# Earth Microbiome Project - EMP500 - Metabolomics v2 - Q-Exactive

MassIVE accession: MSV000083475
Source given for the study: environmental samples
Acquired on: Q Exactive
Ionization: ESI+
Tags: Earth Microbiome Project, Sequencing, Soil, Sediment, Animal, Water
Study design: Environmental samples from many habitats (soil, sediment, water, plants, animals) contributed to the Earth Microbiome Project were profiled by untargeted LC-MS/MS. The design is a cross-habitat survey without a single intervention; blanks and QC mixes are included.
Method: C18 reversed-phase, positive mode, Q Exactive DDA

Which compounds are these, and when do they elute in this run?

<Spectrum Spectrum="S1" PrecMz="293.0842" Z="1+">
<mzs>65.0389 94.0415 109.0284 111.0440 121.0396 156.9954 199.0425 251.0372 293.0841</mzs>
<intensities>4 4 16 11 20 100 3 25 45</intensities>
<assignment>"" "" "C6H5O2+" "C6H7O2+" "" "C6H5O3S+ from *S(=O)(=O)c1ccc(O)cc1" "" "C12H11O4S+" "precursor"</assignment>
</Spectrum>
Best structure, with high confidence: 4-((4-Isopropoxyphenyl)sulfonyl)phenol, CC(C)Oc1ccc(S(=O)(=O)c2ccc(O)cc2)cc1 (C15H16O4S, [M+H]+). Class: Benzene and substituted derivatives. Confidence 0.91. It comes off at 301 s.
Ranked candidates for C15H16O4S [M+H]+: 4-((4-Isopropoxyphenyl)sulfonyl)phenol, CC(C)Oc1ccc(S(=O)(=O)c2ccc(O)cc2)cc1 91% | not listed 9%

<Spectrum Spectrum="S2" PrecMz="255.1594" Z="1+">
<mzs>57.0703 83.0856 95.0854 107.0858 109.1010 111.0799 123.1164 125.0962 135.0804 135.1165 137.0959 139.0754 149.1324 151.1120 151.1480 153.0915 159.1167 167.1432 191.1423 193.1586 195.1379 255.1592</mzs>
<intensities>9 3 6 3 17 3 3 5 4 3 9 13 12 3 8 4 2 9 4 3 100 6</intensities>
<assignment>"C4H9+" "" "C7H11+" "" "C8H13+" "" "" "C8H13O+" "" "" "C9H13O+" "C8H11O2+" "C11H17+" "" "C11H19+" "C9H13O2+" "" "C11H19O+" "" "" "C12H19O2+" "precursor"</assignment>
</Spectrum>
Ion C14H23O4+, likely [M+H]+ of C14H22O4; structure open. Confidence 0.91. It comes off at 286 s.

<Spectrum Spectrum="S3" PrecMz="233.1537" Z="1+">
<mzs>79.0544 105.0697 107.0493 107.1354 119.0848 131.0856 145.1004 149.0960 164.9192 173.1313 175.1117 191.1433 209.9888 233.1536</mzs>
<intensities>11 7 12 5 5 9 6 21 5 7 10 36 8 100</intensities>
<assignment>"C6H7+" "C8H9+" "C7H7O+" "" "C9H11+" "C10H11+" "C11H13+" "C10H13O+" "" "" "C12H15O+" "C13H19O+" "" "precursor"</assignment>
</Spectrum>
Composition C15H21O2+; not identified further. Confidence 1.00. It comes off at 287 s.

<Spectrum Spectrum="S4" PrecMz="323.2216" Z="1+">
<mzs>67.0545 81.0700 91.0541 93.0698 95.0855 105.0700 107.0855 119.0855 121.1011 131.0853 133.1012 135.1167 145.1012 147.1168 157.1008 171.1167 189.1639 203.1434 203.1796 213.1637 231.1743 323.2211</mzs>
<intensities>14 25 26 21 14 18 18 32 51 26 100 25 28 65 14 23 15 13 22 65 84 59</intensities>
<assignment>"C5H7+" "C6H9+" "C7H7+" "C7H9+" "C7H11+" "C8H9+" "C8H11+" "C9H11+" "C9H13+" "C10H11+" "C10H13+" "C10H15+" "C11H13+" "C11H15+" "C12H13+" "C13H15+" "C14H21+" "C14H19O+" "C15H23+" "C16H21+" "C16H23O+" "precursor"</assignment>
</Spectrum>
Composition C19H31O4+; not identified further. Confidence 1.00. It comes off at 319 s.

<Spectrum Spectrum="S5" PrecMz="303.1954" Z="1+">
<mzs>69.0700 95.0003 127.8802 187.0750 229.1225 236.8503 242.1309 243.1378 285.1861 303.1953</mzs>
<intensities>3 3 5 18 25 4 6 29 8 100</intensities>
<assignment>"C5H9+" "" "" "C12H11O2+" "C15H17O2+" "" "C16H18O2+•" "C16H19O2+" "" "precursor"</assignment>
</Spectrum>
Composition C19H27O3+; not identified further. Confidence 0.99. It comes off at 273 s.
Ranked candidates for C19H26O3 [M+H]+: CC(C)c1cc2c(c(O)c1O)C1CCCC(C)(C)C1C(=O)C2 7% | CC(C)C1=CC2=C(C(=O)C1=O)C1(C)CCCC(C)C1C(O)C2 5% | Diplopimarane, C=CC1(C)CCc2c3c(c(O)c(O)c2C1O)C(C)(C)CCC3 4% | CC(C)c1cc2c(c(O)c1O)C1=C(CC2)C(C)(C)CCC1O (in silico) 3% | not listed 81%

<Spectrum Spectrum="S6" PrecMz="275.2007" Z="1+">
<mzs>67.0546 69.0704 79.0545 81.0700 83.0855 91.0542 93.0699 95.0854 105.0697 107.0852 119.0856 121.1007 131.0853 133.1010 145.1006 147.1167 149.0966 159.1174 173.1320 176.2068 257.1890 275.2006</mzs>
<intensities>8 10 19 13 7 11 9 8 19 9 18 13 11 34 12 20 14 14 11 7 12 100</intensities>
<assignment>"C5H7+" "C5H9+" "C6H7+" "C6H9+" "C6H11+" "C7H7+" "C7H9+" "C7H11+" "C8H9+" "C8H11+" "C9H11+" "C9H13+" "C10H11+" "C10H13+" "C11H13+" "C11H15+" "C10H13O+" "C12H15+" "C13H17+" "" "C18H25O+" "precursor"</assignment>
</Spectrum>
Composition C18H27O2+; not identified further. Class: Fatty Acyls. Confidence 1.00. It comes off at 313 s.

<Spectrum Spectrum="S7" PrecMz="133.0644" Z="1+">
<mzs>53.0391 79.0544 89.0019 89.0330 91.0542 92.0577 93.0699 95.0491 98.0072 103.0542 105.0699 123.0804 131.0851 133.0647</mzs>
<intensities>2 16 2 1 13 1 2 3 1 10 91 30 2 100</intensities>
<assignment>"" "C6H7+" "" "" "C7H7+" "" "" "" "" "C8H7+" "C8H9+" "" "" "precursor"</assignment>
</Spectrum>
Composition C9H9O+; not identified further. Class: Benzene and substituted derivatives. Confidence 1.00. It comes off at 334 s.

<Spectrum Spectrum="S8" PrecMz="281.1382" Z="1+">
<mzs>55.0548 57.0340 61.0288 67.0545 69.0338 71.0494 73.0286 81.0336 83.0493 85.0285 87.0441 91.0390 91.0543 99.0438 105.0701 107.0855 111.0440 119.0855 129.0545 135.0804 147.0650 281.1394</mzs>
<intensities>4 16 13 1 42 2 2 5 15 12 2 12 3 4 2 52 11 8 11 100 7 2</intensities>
<assignment>"C4H7+" "C3H5O+" "C2H5O2+" "" "C4H5O+" "" "" "C5H5O+" "C5H7O+" "C4H5O2+" "" "C3H7O3+" "" "" "" "C8H11+" "C6H7O2+" "C9H11+" "C6H9O3+" "C9H11O+" "C6H11O4+" "precursor"</assignment>
</Spectrum>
Composition C15H21O5+; not identified further. Confidence 1.00. It comes off at 333 s.
Ranked candidates for C15H22O6 [M+H-H2O]+: Cc1ccc(C2OC(CO)C(O)C(C(O)CO)O2)cc1C 27% | Cc1ccc(C2OCC(O)C(C(O)C(O)CO)O2)cc1C 9% | Cc1ccc(C2OCC(O)C(C(O)C(O)CO)O2)c(C)c1 7% | not listed 57%

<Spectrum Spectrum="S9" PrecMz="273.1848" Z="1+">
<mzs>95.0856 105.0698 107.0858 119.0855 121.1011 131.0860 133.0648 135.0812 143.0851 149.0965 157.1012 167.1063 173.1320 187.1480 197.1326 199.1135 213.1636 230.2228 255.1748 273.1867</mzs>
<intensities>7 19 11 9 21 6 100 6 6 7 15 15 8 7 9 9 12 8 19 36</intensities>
<assignment>"C7H11+" "C8H9+" "C8H11+" "C9H11+" "C9H13+" "C10H11+" "C9H9O+" "C9H11O+" "C11H11+" "C10H13O+" "C12H13+" "C10H15O2+" "C13H17+" "C14H19+" "C15H17+" "" "C16H21+" "" "C18H23O+" "precursor"</assignment>
</Spectrum>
Composition C18H25O2+; not identified further. Confidence 1.00. It comes off at 322 s.

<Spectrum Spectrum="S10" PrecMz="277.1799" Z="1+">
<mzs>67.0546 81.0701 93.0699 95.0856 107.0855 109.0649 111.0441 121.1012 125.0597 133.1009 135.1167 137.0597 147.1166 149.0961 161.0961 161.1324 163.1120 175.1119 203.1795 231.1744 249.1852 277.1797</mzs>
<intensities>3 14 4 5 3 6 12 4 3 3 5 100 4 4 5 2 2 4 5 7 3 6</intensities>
<assignment>"" "C6H9+" "" "C7H11+" "" "C7H9O+" "C6H7O2+" "C9H13+" "" "" "C10H15+" "C8H9O2+" "C11H15+" "C10H13O+" "C11H13O+" "" "" "C12H15O+" "C15H23+" "C16H23O+" "" "precursor"</assignment>
</Spectrum>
Composition C17H25O3+; not identified further. Confidence 1.00. It comes off at 303 s.

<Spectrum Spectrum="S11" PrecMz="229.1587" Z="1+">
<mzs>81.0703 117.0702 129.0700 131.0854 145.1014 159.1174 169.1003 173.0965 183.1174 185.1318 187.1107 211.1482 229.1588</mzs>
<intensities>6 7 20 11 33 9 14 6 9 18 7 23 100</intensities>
<assignment>"C6H9+" "C9H9+" "C10H9+" "C10H11+" "C11H13+" "C12H15+" "C13H13+" "C12H13O+" "C14H15+" "C14H17+" "C13H15O+" "C16H19+" "precursor"</assignment>
</Spectrum>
Composition C16H21O+; not identified further. Confidence 1.00. It comes off at 309 s.

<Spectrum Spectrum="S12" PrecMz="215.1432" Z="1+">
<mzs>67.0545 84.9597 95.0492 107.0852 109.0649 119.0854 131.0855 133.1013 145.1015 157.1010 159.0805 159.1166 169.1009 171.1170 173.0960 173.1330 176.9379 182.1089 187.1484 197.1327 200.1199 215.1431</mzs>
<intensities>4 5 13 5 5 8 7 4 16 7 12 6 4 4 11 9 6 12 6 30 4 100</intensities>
<assignment>"C5H7+" "" "C6H7O+" "C8H11+" "C7H9O+" "C9H11+" "C10H11+" "C10H13+" "C11H13+" "C12H13+" "C11H11O+" "C12H15+" "C13H13+" "C13H15+" "C12H13O+" "C13H17+" "" "C14H14+•" "C14H19+" "C15H17+" "C14H16O+•" "precursor"</assignment>
</Spectrum>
Composition C15H19O+; not identified further. Class: Prenol lipids. Confidence 1.00. It comes off at 284 s.

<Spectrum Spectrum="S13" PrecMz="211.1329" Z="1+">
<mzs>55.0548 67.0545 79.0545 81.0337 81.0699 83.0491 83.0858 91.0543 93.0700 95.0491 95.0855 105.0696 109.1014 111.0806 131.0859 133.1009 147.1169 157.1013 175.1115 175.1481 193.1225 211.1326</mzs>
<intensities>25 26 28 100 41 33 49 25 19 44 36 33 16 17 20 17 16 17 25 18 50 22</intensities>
<assignment>"C4H7+" "C5H7+" "C6H7+" "C5H5O+" "C6H9+" "C5H7O+" "C6H11+" "C7H7+" "C7H9+" "C6H7O+" "C7H11+" "C8H9+" "C8H13+" "C7H11O+" "C10H11+" "C10H13+" "C11H15+" "C12H13+" "C12H15O+" "" "C12H17O2+" "precursor"</assignment>
</Spectrum>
Composition C12H19O3+; not identified further. Confidence 1.00. It comes off at 280 s.

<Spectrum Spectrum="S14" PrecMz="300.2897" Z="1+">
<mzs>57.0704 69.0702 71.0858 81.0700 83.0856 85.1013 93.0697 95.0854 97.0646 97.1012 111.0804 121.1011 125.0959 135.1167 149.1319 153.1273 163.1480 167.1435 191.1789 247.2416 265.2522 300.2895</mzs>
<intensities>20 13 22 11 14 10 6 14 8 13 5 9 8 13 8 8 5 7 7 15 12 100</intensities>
<assignment>"C4H9+" "C5H9+" "C5H11+" "C6H9+" "C6H11+" "C6H13+" "C7H9+" "C7H11+" "C6H9O+" "C7H13+" "C7H11O+" "C9H13+" "C8H13O+" "C10H15+" "C11H17+" "C10H17O+" "C12H19+" "" "" "C18H31+" "C18H33O+" "precursor"</assignment>
</Spectrum>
Composition C18H38NO2+; not identified further. Confidence 1.00. It comes off at 308 s.

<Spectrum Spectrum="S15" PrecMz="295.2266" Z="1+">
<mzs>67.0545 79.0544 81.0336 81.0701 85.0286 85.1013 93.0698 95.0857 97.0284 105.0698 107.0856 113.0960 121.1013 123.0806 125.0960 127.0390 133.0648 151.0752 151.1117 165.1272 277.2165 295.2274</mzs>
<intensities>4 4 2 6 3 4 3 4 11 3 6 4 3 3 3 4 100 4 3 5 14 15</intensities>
<assignment>"C5H7+" "" "" "C6H9+" "" "" "" "" "C5H5O2+" "" "C8H11+" "" "" "" "" "C6H7O3+" "C9H9O+" "" "" "C11H17O+" "C18H29O2+" "precursor"</assignment>
</Spectrum>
Composition C18H31O3+; not identified further. Confidence 1.00. It comes off at 336 s.

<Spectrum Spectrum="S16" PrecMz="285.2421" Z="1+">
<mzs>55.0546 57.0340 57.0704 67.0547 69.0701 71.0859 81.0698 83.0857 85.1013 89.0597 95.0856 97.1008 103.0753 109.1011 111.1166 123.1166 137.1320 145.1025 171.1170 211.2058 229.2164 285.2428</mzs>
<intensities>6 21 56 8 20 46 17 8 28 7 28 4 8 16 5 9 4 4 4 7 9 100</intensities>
<assignment>"C4H7+" "C3H5O+" "C4H9+" "C5H7+" "C5H9+" "C5H11+" "C6H9+" "C6H11+" "C6H13+" "" "C7H11+" "C7H13+" "C5H11O2+" "C8H13+" "C8H15+" "C9H15+" "C10H17+" "" "" "C14H27O+" "C14H29O2+" "precursor"</assignment>
</Spectrum>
Lipid MG 14:0 (C17H34O4, [M+H-H2O]+), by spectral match. Compound class: monoacylglycerol. It comes off at 334 s.

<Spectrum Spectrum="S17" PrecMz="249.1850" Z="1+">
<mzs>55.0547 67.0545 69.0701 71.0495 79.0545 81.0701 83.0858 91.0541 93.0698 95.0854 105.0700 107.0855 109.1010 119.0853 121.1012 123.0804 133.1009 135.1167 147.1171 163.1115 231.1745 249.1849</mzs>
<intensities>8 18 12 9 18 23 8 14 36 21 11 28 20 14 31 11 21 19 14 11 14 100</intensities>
<assignment>"C4H7+" "C5H7+" "C5H9+" "C4H7O+" "C6H7+" "C6H9+" "C6H11+" "C7H7+" "C7H9+" "C7H11+" "C8H9+" "C8H11+" "C8H13+" "C9H11+" "C9H13+" "C8H11O+" "C10H13+" "C10H15+" "C11H15+" "C11H15O+" "C16H23O+" "precursor"</assignment>
</Spectrum>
Composition C16H25O2+; not identified further. Confidence 1.00. It comes off at 278 s.

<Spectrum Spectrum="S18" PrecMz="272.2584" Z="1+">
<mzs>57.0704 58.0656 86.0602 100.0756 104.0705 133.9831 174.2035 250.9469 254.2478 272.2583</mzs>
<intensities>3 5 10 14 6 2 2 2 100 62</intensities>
<assignment>"" "C3H8N+" "C4H8NO+" "C5H10NO+" "C4H10NO2+" "" "" "" "C16H32NO+" "precursor"</assignment>
</Spectrum>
Ion C16H34NO2+, likely [M+H]+ of C16H33NO2; structure open. Confidence 0.80. It comes off at 312 s.
Ranked candidates for C16H33NO2 [M+H]+: CCCCCCCCCCCCN1CCOC(O)C1 (in silico) 11% | not listed 89%

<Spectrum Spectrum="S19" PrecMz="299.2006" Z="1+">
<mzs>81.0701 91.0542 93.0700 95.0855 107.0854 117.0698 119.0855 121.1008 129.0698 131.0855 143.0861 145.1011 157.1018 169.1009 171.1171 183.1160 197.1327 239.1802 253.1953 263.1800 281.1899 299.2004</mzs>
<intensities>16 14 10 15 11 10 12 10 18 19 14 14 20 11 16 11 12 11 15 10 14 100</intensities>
<assignment>"C6H9+" "C7H7+" "C7H9+" "C7H11+" "C8H11+" "C9H9+" "C9H11+" "C9H13+" "C10H9+" "C10H11+" "C11H11+" "C11H13+" "C12H13+" "C13H13+" "C13H15+" "C14H15+" "C15H17+" "C18H23+" "C19H25+" "C20H23+" "C20H25O+" "precursor"</assignment>
</Spectrum>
Composition C20H27O2+; not identified further. Confidence 1.00. It comes off at 297 s.

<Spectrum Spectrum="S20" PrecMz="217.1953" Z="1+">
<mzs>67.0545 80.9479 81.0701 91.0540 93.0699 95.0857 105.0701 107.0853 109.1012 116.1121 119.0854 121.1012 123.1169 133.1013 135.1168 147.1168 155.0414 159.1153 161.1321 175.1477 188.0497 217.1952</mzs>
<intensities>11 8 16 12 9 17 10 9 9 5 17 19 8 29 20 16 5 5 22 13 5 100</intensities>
<assignment>"C5H7+" "" "C6H9+" "C7H7+" "C7H9+" "C7H11+" "C8H9+" "C8H11+" "C8H13+" "" "C9H11+" "C9H13+" "C9H15+" "C10H13+" "C10H15+" "C11H15+" "" "" "C12H17+" "C13H19+" "" "precursor"</assignment>
</Spectrum>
Composition C16H25+; not identified further. Confidence 1.00. It comes off at 326 s.

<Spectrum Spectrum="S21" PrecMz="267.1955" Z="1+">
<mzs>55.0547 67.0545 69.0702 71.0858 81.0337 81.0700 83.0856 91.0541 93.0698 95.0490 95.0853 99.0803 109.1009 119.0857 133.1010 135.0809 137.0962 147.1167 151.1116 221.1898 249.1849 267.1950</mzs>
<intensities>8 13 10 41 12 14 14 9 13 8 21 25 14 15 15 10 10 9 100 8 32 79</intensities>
<assignment>"C4H7+" "C5H7+" "C5H9+" "C5H11+" "C5H5O+" "C6H9+" "C6H11+" "C7H7+" "C7H9+" "C6H7O+" "C7H11+" "C6H11O+" "C8H13+" "C9H11+" "C10H13+" "C9H11O+" "C9H13O+" "C11H15+" "C10H15O+" "C15H25O+" "C16H25O2+" "precursor"</assignment>
</Spectrum>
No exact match. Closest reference: FA 18:3;O ([M+H]+ 295.2268), shifted by -28.0313 (-C2H4). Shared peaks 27, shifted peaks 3. Likely C16H26O3, observed as [M+H]+. Most simply C2H4 fewer (chain two carbons shorter), position undetermined. The scaffold is a hypothesis. It comes off at 322 s.

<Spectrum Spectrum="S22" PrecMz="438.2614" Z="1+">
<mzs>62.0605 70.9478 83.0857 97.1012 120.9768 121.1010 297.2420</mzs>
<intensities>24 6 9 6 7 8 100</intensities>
<assignment>"C2H8NO+" "" "C6H11+" "C7H13+" "" "C9H13+" "C18H33O3+"</assignment>
</Spectrum>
Lipid: LPE 15:1 (C20H40NO7P, [M+H]+). It comes off at 329 s.

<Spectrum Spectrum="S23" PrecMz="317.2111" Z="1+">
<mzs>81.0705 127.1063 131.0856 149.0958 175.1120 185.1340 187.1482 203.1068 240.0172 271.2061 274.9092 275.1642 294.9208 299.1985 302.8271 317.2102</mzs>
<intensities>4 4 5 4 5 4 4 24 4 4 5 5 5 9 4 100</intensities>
<assignment>"C6H9+" "" "C10H11+" "C10H13O+" "C12H15O+" "" "C14H19+" "C13H15O2+" "" "C19H27O+" "" "C17H23O3+" "" "" "" "precursor"</assignment>
</Spectrum>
Composition C20H29O3+; not identified further. Confidence 0.99. It comes off at 296 s.

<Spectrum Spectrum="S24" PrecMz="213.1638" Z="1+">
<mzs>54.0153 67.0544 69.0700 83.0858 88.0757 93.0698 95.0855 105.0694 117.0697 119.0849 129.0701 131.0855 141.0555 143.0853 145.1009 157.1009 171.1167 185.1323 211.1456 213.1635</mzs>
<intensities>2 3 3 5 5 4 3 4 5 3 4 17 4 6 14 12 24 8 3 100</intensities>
<assignment>"" "C5H7+" "C5H9+" "C6H11+" "" "C7H9+" "C7H11+" "C8H9+" "C9H9+" "C9H11+" "C10H9+" "C10H11+" "" "C11H11+" "C11H13+" "C12H13+" "C13H15+" "C14H17+" "" "precursor"</assignment>
</Spectrum>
Composition C16H21+; not identified further. Confidence 1.00. It comes off at 318 s.
